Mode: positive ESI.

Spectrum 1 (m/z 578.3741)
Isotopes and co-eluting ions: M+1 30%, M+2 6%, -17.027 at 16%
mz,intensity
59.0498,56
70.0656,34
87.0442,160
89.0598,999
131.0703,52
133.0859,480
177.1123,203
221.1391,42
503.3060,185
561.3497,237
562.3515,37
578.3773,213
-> C25H56NO13+; most likely C25H52O13 as [M+NH4]+. No structure assigned. Class: Organooxygen compounds. Confidence 0.97. Observed at 7.5 min. CE 30.
Assigned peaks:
m/z 59.0498 C3H7O+
m/z 87.0442 C4H7O2+
m/z 89.0598 C4H9O2+
m/z 131.0703 C6H11O3+
m/z 177.1123 C8H17O4+
m/z 221.1391 C10H21O5+
m/z 503.3060 C22H47O12+
m/z 561.3497 C25H53O13+
m/z 578.3773 precursor
Ranked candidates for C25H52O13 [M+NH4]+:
COCCOCCOCCOCCOCCOCCOCCOCCOCCOCCOCCOCCO, p=30%
CC(O)COCCOCCOCCOCCOCCOCCOCCOCCOCCOCCOCCO, p=13%
OCCCOCCOCCOCCOCCOCCOCCOCCOCCOCCOCCOCCO (in silico), p=4%
not listed, p=53%

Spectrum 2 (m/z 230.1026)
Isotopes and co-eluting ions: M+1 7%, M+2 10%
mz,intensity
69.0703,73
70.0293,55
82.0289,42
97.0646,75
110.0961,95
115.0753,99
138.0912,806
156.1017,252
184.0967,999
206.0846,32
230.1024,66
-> Best ion formula, uncertain: C10H16NO5+. Class: Carboxylic acids and derivatives. Confidence 0.74. Observed at 7.4 min. CE 30.
Assigned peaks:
m/z 69.0703 C5H9+
m/z 70.0293 C3H4NO+
m/z 82.0289 C4H4NO+
m/z 97.0646 C6H9O+
m/z 110.0961 C7H12N+
m/z 115.0753 C6H11O2+
m/z 138.0912 C8H12NO+
m/z 156.1017 C8H14NO2+
m/z 184.0967 C9H14NO3+
m/z 230.1024 precursor

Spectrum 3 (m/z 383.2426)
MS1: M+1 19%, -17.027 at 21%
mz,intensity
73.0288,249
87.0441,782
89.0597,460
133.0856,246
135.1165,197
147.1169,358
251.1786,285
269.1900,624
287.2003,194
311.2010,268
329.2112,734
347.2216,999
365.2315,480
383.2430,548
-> Ion formula C21H35O6+; adduct and structure open. Confidence 0.98. Observed at 7.7 min. CE 30.
Assigned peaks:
m/z 73.0288 C3H5O2+
m/z 87.0441 C4H7O2+
m/z 135.1165 C10H15+
m/z 147.1169 C11H15+
m/z 251.1786 C19H23+
m/z 269.1900 C19H25O+
m/z 287.2003 C19H27O2+
m/z 311.2010 C21H27O2+
m/z 329.2112 C21H29O3+
m/z 347.2216 C21H31O4+
m/z 365.2315 C21H33O5+
m/z 383.2430 precursor

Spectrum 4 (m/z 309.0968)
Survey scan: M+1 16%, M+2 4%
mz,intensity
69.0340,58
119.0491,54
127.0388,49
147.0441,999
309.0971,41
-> Ion formula C15H17O7+; adduct and structure open. Class: Cinnamic acids and derivatives. Confidence 1.00. Observed at 7.4 min. CE 30.
Assigned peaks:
m/z 69.0340 C4H5O+
m/z 119.0491 C8H7O+
m/z 127.0388 C6H7O3+
m/z 147.0441 C9H7O2+
m/z 309.0971 precursor

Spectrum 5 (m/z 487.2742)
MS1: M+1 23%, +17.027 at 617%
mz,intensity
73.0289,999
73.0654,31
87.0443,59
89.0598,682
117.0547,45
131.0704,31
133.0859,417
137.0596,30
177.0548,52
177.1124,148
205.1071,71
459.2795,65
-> Best ion formula, uncertain: C21H43O12+. Confidence 0.54. Observed at 7.4 min. CE 30.
Assigned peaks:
m/z 73.0289 C3H5O2+
m/z 87.0443 C4H7O2+
m/z 89.0598 C4H9O2+
m/z 117.0547 C5H9O3+
m/z 177.0548 C10H9O3+
m/z 177.1124 C8H17O4+
m/z 205.1071 C9H17O5+
m/z 459.2795 C20H43O11+

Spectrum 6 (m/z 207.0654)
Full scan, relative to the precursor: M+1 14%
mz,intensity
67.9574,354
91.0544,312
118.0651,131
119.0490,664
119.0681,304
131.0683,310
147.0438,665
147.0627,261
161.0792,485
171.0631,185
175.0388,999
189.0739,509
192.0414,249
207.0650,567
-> Ion formula C11H11O4+; adduct and structure open. Possibly formed in the source. Confidence 0.97. Observed at 7.3 min. CE 30.
Assigned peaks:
m/z 91.0544 C7H7+
m/z 119.0490 C8H7O+
m/z 147.0438 C9H7O2+
m/z 175.0388 C10H7O3+
m/z 192.0414 C10H8O4+•
m/z 207.0650 precursor

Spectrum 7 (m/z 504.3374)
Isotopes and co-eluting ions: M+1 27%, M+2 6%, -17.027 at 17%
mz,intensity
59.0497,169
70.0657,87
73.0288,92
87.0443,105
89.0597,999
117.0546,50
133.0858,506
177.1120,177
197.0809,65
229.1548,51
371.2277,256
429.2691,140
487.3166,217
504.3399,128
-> C22H50NO11+; most likely C22H46O11 as [M+NH4]+. No structure assigned. Class: Organooxygen compounds. Confidence 0.94. Observed at 7.6 min. CE 30.
Assigned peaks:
m/z 59.0497 C3H7O+
m/z 73.0288 C3H5O2+
m/z 87.0443 C4H7O2+
m/z 89.0597 C4H9O2+
m/z 117.0546 C5H9O3+
m/z 177.1120 C8H17O4+
m/z 197.0809 C10H13O4+
m/z 371.2277 C16H35O9+
m/z 429.2691 C19H41O10+
m/z 504.3399 precursor
Ranked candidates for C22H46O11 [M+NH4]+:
CC(CO)OCC(C)OCCOCCOCCOCCOCCOCCOCCOCCO (in silico), p=11%
CC(O)COC(C)COCCOCCOCCOCCOCCOCCOCCOCCO (in silico), p=6%
not listed, p=83%

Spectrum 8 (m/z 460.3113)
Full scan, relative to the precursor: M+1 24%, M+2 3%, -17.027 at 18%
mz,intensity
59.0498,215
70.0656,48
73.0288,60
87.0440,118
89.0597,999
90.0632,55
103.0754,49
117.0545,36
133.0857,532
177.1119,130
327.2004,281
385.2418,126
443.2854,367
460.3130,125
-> C20H46NO10+; most likely C20H42O10 as [M+NH4]+. No structure assigned. Class: Organooxygen compounds. Confidence 0.96. Observed at 7.4 min. CE 30.
Assigned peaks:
m/z 59.0498 C3H7O+
m/z 73.0288 C3H5O2+
m/z 87.0440 C4H7O2+
m/z 89.0597 C4H9O2+
m/z 103.0754 C5H11O2+
m/z 177.1119 C8H17O4+
m/z 327.2004 C14H31O8+
m/z 385.2418 C17H37O9+
m/z 443.2854 C20H43O10+
m/z 460.3130 precursor
Ranked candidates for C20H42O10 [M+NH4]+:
CC(CO)OCC(C)OCCOCCOCCOCCOCCOCCOCCO (in silico), p=7%
CC(O)COC(C)COCCOCCOCCOCCOCCOCCOCCO (in silico), p=5%
not listed, p=88%

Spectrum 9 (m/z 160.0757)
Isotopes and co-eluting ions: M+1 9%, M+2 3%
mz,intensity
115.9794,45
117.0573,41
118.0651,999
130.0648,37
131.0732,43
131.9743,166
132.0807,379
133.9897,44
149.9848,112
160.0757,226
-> Ion formula C10H10NO+; adduct and structure open. Class: Indoles and derivatives. Possibly formed in the source. Confidence 1.00. Observed at 7.5 min. CE 30.
Assigned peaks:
m/z 118.0651 C8H8N+
m/z 132.0807 C9H10N+
m/z 160.0757 precursor

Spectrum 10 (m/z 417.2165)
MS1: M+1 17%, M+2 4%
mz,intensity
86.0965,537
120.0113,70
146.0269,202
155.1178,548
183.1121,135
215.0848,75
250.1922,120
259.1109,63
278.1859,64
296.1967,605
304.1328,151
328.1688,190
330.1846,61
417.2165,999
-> Ion formula C18H33N4O5S+; adduct and structure open. Confidence 0.99. Observed at 7.6 min. CE 30.
Assigned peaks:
m/z 86.0965 C5H12N+
m/z 120.0113 C3H6NO2S+
m/z 146.0269 C5H8NO2S+
m/z 155.1178 C8H15N2O+
m/z 183.1121 C9H15N2O2+
m/z 250.1922 C14H24N3O+
m/z 259.1109 C11H19N2O3S+
m/z 278.1859 C15H24N3O2+
m/z 296.1967 C15H26N3O3+
m/z 304.1328 C12H22N3O4S+
m/z 328.1688 C15H26N3O3S+
m/z 330.1846 C15H28N3O3S+
m/z 417.2165 precursor

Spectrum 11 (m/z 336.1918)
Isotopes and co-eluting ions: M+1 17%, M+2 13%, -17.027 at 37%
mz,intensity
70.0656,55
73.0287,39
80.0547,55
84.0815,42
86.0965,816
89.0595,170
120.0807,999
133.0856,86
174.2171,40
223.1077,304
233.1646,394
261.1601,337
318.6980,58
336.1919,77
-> C17H26N3O4+; most likely C17H25N3O4 as [M+H]+. No structure assigned. Class: Polypeptides. Confidence 0.97. Observed at 7.5 min. CE 30.
Assigned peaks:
m/z 70.0656 C4H8N+
m/z 84.0815 C5H10N+
m/z 86.0965 C5H12N+
m/z 120.0807 C8H10N+
m/z 223.1077 C11H15N2O3+
m/z 233.1646 C14H21N2O+
m/z 261.1601 C15H21N2O2+
m/z 336.1919 precursor
Ranked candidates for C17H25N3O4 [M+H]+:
Ile-Phe-Gly, CCC(C)C(N)C(=O)NC(Cc1ccccc1)C(=O)NCC(=O)O, p=48%
not listed, p=52%

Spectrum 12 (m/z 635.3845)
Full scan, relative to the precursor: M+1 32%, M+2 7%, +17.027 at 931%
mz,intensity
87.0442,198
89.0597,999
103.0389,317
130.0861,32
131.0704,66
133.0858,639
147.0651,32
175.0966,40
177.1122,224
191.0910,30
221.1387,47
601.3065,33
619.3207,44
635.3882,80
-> Ion formula C28H59O15+; adduct and structure open. Class: Organooxygen compounds. Confidence 1.00. Observed at 7.4 min. CE 30.
Assigned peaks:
m/z 87.0442 C4H7O2+
m/z 89.0597 C4H9O2+
m/z 103.0389 C4H7O3+
m/z 131.0704 C6H11O3+
m/z 177.1122 C8H17O4+
m/z 221.1387 C10H21O5+
m/z 635.3882 precursor

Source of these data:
Acquired on: Thermo Scientific Q Exactive Plus
MassIVE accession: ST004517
